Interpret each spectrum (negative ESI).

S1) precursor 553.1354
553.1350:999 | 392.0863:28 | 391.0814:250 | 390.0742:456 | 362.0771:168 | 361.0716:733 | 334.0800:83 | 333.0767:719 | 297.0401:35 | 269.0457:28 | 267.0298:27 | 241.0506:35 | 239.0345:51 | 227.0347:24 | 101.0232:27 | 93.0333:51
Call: C28H25O12-; most likely C28H26O12 as [M-H]-. No structure assigned. Collision energy 27.5.

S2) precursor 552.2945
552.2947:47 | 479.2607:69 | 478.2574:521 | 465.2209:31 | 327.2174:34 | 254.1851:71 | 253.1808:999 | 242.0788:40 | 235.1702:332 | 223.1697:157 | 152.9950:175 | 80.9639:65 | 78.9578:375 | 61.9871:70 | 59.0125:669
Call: Ion formula C25H47NO10P-; adduct and structure open. Class: Glycerophospholipids. Collision energy 27.5.

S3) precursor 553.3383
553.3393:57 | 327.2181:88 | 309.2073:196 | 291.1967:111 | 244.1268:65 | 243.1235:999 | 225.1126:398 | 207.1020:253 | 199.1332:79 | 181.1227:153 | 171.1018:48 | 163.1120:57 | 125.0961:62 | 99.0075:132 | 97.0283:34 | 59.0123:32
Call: C30H49O9-; most likely C30H50O9 as [M-H]-. No structure assigned. Collision energy 27.5.

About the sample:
Study organism: Cucurbita moschata
Acquired on: Q Exactive
Study: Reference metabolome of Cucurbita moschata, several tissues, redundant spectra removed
